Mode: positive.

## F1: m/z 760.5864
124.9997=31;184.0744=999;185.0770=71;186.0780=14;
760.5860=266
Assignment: Ion C42H83NO8P+, likely [M+H]+ of C42H82NO8P; structure open. (p = 0.98). It comes off at 11.6 min.
Peak formulas, by exact mass: 184.0744 C12H10NO+ | 760.5860 C42H83NO8P+ (precursor)

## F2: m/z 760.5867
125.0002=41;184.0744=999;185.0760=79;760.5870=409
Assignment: Ion C42H83NO8P+, likely [M+H]+ of C42H82NO8P; structure open. Class: Glycerophospholipids. (p = 0.96). It comes off at 11.1 min.
Peak formulas, by exact mass: 125.0002 C2H6O4P+ | 184.0744 C12H10NO+ | 760.5870 C42H83NO8P+ (precursor)

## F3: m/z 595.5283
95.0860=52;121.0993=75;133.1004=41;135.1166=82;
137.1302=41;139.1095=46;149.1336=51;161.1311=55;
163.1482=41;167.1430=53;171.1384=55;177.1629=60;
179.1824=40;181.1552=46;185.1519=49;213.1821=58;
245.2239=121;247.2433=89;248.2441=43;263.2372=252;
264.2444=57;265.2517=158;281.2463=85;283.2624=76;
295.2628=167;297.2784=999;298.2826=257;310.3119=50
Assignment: The ion is C37H71O5+. (p = 0.96). It comes off at 10.7 min.
Peak formulas, by exact mass: 95.0860 C7H11+ | 133.1004 C10H13+ | 135.1166 C10H15+ | 163.1482 C12H19+ | 167.1430 C11H19O+ | 171.1384 C10H19O2+ | 177.1629 C13H21+ | 247.2433 C18H31+ | 263.2372 C18H31O+ | 265.2517 C18H33O+ | 281.2463 C18H33O2+ | 283.2624 C18H35O2+ | 295.2628 C19H35O2+ | 297.2784 C19H37O2+

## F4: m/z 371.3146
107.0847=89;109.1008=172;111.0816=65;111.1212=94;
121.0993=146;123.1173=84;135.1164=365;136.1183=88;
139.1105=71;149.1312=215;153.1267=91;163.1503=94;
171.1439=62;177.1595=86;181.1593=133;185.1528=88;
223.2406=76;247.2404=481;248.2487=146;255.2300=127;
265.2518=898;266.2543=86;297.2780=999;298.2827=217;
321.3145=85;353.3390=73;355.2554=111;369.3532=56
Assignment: Ion C22H43O4+, likely [M+H]+ of C22H42O4; structure open. (p = 0.97). It comes off at 11.2 min.
Chance of each structure for C22H42O4 [M+H]+: methyl 12-propanoyloxyoctadecanoate, CCCCCCC(CCCCCCCCCCC(=O)OC)OC(=O)CC (0.10) | CCCCCCCCCC(CCCCCCCC(=O)OC)OC(=O)CC (in silico) (0.05) | CCCCCCCCC(CCCCCCCCC(=O)OC)OC(=O)CC (in silico) (0.04) | not listed (0.81)
Peak formulas, by exact mass: 107.0847 C8H11+ | 109.1008 C8H13+ | 123.1173 C9H15+ | 135.1164 C10H15+ | 139.1105 C9H15O+ | 153.1267 C10H17O+ | 181.1593 C12H21O+ | 185.1528 C11H21O2+ | 223.2406 C16H31+ | 255.2300 C16H31O2+ | 265.2518 C18H33O+ | 297.2780 C19H37O2+ (loss of C3H6O2)

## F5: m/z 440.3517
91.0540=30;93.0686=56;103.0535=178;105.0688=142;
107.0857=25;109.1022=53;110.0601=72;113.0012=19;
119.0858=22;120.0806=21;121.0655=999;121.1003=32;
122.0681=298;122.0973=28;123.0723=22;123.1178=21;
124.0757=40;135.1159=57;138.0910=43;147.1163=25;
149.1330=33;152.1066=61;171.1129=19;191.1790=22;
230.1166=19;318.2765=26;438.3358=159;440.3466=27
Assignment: Best ion formula, uncertain: C29H46NO2+. (p = 0.80). It comes off at 10.5 min.
Peak formulas, by exact mass: 103.0535 C8H7+ | 105.0688 C8H9+ | 110.0601 C6H8NO+ | 121.0655 C8H9O+ | 124.0757 C7H10NO+ | 135.1159 C10H15+ | 138.0910 C8H12NO+ | 152.1066 C9H14NO+ | 440.3466 C29H46NO2+ (precursor)

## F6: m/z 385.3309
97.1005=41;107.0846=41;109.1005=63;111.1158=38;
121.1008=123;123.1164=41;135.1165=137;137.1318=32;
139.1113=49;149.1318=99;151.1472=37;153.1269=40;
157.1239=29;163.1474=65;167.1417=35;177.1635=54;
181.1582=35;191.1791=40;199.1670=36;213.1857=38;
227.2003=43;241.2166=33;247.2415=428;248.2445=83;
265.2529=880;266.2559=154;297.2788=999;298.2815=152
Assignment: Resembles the [M+H]+ spectrum of Methyl 12-hydroxyoctadecanoate (CCCCCCC(O)CCCCCCCCCCC(=O)OC, m/z 315.2894); the precursor differs by +C4H6O. Formula C23H44O4, [M+H]+. Treat the relationship as a lead only. It comes off at 11.5 min.
Peak formulas, by exact mass: 97.1005 C7H13+ | 107.0846 C8H11+ | 109.1005 C8H13+ | 111.1158 C8H15+ | 121.1008 C9H13+ | 123.1164 C9H15+ | 135.1165 C10H15+ | 137.1318 C10H17+ | 139.1113 C9H15O+ | 149.1318 C11H17+ | 151.1472 C11H19+ | 153.1269 C10H17O+ | 163.1474 C12H19+ | 167.1417 C11H19O+ | 177.1635 C13H21+ | 181.1582 C12H21O+ | 191.1791 C14H23+ | 213.1857 C13H25O2+ | 227.2003 C14H27O2+ | 241.2166 C15H29O2+ | 265.2529 C18H33O+ | 297.2788 C19H37O2+ (loss of C4H8O2)

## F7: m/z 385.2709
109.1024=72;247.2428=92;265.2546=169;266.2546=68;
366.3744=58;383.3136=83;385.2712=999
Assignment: Not annotated. It comes off at 10.7 min.

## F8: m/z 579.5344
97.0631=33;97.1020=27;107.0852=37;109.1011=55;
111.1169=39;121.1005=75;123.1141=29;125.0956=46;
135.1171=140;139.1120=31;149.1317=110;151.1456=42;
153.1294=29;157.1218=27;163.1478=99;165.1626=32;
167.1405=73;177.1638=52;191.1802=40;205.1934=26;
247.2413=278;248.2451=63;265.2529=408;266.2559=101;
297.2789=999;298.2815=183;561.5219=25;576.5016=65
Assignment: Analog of DG 36:2; mass difference -42.0106, -C2H2O. So [M+H]+ of C37H70O4. The scaffold is a hypothesis. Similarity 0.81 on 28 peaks. It comes off at 11.2 min.
Peak formulas, by exact mass: 97.1020 C7H13+ | 109.1011 C8H13+ | 111.1169 C8H15+ | 121.1005 C9H13+ | 125.0956 C8H13O+ | 135.1171 C10H15+ | 139.1120 C9H15O+ | 149.1317 C11H17+ | 157.1218 C9H17O2+ | 163.1478 C12H19+ | 165.1626 C12H21+ | 177.1638 C13H21+ | 191.1802 C14H23+ | 247.2413 C18H31+ | 265.2529 C18H33O+ | 297.2789 C19H37O2+ | 561.5219 C37H69O3+ (loss of H2O)

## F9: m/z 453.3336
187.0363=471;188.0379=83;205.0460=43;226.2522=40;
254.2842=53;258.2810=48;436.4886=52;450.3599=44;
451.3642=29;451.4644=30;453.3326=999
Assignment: The ion is C28H46NaO3+. Another ion of the same compound would help confirm this. (p = 0.94). It comes off at 12.4 min.
Peak formulas, by exact mass: 187.0363 C9H8NaO3+ | 453.3326 C28H46NaO3+ (precursor)

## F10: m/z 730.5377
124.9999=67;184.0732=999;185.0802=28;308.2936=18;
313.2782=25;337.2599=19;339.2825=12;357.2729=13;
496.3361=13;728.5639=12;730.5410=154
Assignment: [M+H]+ of PC 32:2, C40H76NO8P (rule-based lipid annotation). It comes off at 10.8 min.
Peak formulas, by exact mass: 124.9999 C2H6O4P+ | 184.0732 C5H15NO4P+ | 730.5410 C40H77NO8P+ (precursor)

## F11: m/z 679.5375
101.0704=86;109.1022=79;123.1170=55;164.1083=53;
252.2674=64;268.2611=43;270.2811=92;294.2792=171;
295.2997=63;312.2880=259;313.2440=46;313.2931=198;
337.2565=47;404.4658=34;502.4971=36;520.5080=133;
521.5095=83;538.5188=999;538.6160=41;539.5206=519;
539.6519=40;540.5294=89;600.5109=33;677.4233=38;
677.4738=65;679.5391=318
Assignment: Ion C36H76N2O7P+, likely [M+H]+ of C36H75N2O7P; structure open. (p = 0.92). It comes off at 10.9 min.
Peak formulas, by exact mass: 101.0704 C4H9N2O+ | 123.1170 C9H15+ | 252.2674 C17H34N+ | 294.2792 C19H36NO+ | 295.2997 C20H39O+ | 312.2880 C19H38NO2+ | 520.5080 C34H66NO2+ | 538.5188 C34H68NO3+ | 679.5391 C36H76N2O7P+ (precursor)

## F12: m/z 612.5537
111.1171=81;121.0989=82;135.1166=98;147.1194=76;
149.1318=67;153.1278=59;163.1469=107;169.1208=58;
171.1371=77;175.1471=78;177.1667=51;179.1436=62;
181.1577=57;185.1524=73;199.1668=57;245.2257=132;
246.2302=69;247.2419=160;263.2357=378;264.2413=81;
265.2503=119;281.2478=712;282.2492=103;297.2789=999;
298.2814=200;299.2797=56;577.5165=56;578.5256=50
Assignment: Ion C37H74NO5+, likely [M+NH4]+ of C37H70O5; structure open. Class: Fatty Acyls. (p = 0.91). It comes off at 10.9 min.
Peak formulas, by exact mass: 111.1171 C8H15+ | 135.1166 C10H15+ | 149.1318 C11H17+ | 153.1278 C10H17O+ | 163.1469 C12H19+ | 171.1371 C10H19O2+ | 175.1471 C13H19+ | 179.1436 C12H19O+ | 181.1577 C12H21O+ | 185.1524 C11H21O2+ | 245.2257 C18H29+ | 247.2419 C18H31+ | 263.2357 C18H31O+ | 281.2478 C18H33O2+ | 297.2789 C19H37O2+ | 577.5165 C37H69O4+ (loss of H2O + NH3)

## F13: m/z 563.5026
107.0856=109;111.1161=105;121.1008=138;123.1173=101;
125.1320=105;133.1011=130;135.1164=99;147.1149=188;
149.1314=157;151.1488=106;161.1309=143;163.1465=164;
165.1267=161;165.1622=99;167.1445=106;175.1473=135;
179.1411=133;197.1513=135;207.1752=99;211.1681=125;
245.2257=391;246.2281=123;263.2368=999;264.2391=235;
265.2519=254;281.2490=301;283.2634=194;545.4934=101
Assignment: The ion is C36H67O4+. Class: Fatty Acyls. (p = 1.00). It comes off at 12.4 min.
Peak formulas, by exact mass: 107.0856 C8H11+ | 111.1161 C8H15+ | 121.1008 C9H13+ | 123.1173 C9H15+ | 125.1320 C9H17+ | 133.1011 C10H13+ | 135.1164 C10H15+ | 149.1314 C11H17+ | 151.1488 C11H19+ | 165.1267 C11H17O+ | 175.1473 C13H19+ | 207.1752 C14H23O+ | 211.1681 C13H23O2+ | 245.2257 C18H29+ | 263.2368 C18H31O+ | 265.2519 C18H33O+ | 283.2634 C18H35O2+ | 545.4934 C36H65O3+ (loss of H2O)

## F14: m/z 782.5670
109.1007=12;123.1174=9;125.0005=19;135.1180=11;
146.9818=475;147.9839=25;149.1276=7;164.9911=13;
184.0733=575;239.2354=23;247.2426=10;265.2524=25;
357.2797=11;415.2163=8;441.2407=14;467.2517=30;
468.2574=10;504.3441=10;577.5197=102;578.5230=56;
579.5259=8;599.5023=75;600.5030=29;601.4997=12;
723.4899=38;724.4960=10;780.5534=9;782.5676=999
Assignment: The ion is C42H82NNaO8P+. (p = 0.97). It comes off at 10.9 min.
Peak formulas, by exact mass: 146.9818 C2H5NaO4P+ | 265.2524 C18H33O+ | 467.2517 C23H41NaO6P+ | 577.5197 C37H69O4+ | 723.4899 C39H73NaO8P+ (loss of C3H9N) | 782.5676 C42H82NNaO8P+ (precursor)

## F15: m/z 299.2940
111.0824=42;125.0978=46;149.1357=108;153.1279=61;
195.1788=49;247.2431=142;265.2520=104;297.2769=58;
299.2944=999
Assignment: Ion C19H39O2+, likely [M+H]+ of C19H38O2; structure open. (p = 0.95). It comes off at 12.1 min.
Chance of each structure for C19H38O2 [M+H]+: Methyl stearate, CCCCCCCCCCCCCCCCCC(=O)OC (0.30) | pentadecan-8-yl butanoate, CCCCCCCC(CCCCCCC)OC(=O)CCC (0.10) | heptadecan-6-yl acetate, CCCCCCCCCCCC(CCCCC)OC(C)=O (0.03) | not listed (0.57)
Peak formulas, by exact mass: 153.1279 C10H17O+ | 247.2431 C18H31+ (loss of CH8O2) | 265.2520 C18H33O+ (loss of CH6O) | 299.2944 C19H39O2+ (precursor)

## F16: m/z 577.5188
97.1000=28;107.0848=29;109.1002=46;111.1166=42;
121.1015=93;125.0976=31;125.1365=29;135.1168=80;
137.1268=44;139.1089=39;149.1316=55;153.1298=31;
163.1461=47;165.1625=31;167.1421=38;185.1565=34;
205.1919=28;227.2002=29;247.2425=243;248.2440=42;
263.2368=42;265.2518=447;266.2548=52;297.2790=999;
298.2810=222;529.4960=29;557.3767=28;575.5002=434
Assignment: The ion is C37H69O4+. Class: Fatty Acyls. (p = 0.99). It comes off at 10.8 min.
Peak formulas, by exact mass: 109.1002 C8H13+ | 111.1166 C8H15+ | 121.1015 C9H13+ | 135.1168 C10H15+ | 149.1316 C11H17+ | 247.2425 C18H31+ | 263.2368 C18H31O+ | 265.2518 C18H33O+ | 297.2790 C19H37O2+

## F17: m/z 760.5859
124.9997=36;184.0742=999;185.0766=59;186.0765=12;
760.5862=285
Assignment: Ion C42H83NO8P+, likely [M+H]+ of C42H82NO8P; structure open. (p = 0.98). It comes off at 10.6 min.
Peak formulas, by exact mass: 184.0742 C5H15NO4P+ | 760.5862 C42H83NO8P+ (precursor)

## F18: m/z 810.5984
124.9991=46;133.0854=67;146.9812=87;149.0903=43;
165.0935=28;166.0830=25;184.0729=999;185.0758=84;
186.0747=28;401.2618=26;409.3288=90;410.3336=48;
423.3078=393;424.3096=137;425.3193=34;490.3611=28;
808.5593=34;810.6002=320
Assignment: Lipid PC 38:4 (C46H84NO8P, [M+H]+); chains and positions are not fixed. (p = 1.00). It comes off at 10.5 min.
Peak formulas, by exact mass: 124.9991 C2H6O4P+ | 184.0729 C5H15NO4P+ | 409.3288 C25H45O4+ | 423.3078 C25H43O5+ | 810.6002 C46H85NO8P+ (precursor)

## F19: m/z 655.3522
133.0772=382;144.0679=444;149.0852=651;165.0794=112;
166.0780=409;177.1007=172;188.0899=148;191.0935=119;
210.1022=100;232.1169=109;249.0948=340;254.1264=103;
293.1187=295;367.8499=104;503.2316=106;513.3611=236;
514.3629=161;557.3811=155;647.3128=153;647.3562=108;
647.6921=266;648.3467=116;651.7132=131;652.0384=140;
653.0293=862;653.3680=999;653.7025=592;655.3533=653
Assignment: No confident match or formula. It comes off at 11.9 min.

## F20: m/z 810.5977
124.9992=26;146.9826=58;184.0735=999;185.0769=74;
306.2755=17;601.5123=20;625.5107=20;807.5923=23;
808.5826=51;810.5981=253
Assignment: Ion C46H85NO8P+, likely [M+H]+ of C46H84NO8P; structure open. (p = 0.94). It comes off at 10.9 min.
Peak formulas, by exact mass: 184.0735 C5H15NO4P+ | 810.5981 C46H85NO8P+ (precursor)

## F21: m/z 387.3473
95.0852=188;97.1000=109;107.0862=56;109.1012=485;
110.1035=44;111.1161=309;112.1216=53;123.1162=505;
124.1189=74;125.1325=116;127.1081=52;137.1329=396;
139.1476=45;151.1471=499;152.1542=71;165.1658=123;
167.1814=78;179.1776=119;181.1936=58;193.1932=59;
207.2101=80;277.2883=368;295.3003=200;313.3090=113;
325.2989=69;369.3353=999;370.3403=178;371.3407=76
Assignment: The ion is C23H47O4+. (p = 1.00). It comes off at 10.6 min.
Peak formulas, by exact mass: 95.0852 C7H11+ | 107.0862 C8H11+ | 109.1012 C8H13+ | 111.1161 C8H15+ | 123.1162 C9H15+ | 125.1325 C9H17+ | 137.1329 C10H17+ | 139.1476 C10H19+ | 151.1471 C11H19+ | 207.2101 C15H27+ | 277.2883 C20H37+ | 295.3003 C20H39O+ (loss of C3H8O3) | 313.3090 C20H41O2+ (loss of C3H6O2) | 369.3353 C23H45O3+ (loss of H2O)

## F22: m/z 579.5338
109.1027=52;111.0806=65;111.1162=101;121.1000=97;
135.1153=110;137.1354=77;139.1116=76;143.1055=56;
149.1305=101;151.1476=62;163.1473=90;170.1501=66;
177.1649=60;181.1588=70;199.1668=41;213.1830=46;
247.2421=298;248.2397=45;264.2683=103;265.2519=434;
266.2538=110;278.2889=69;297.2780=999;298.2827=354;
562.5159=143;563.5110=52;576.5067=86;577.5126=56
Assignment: The ion is C37H71O4+. (p = 0.99). It comes off at 11.7 min.
Peak formulas, by exact mass: 111.0806 C7H11O+ | 111.1162 C8H15+ | 121.1000 C9H13+ | 139.1116 C9H15O+ | 143.1055 C8H15O2+ | 151.1476 C11H19+ | 163.1473 C12H19+ | 181.1588 C12H21O+ | 247.2421 C18H31+ | 265.2519 C18H33O+ | 297.2780 C19H37O2+

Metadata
Species: Homo sapiens
Acquired on: maXis
Study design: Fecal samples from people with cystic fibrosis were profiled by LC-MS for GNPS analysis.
Clinical group: cystic fibrosis
Material: feces
Study: CF Fecal study
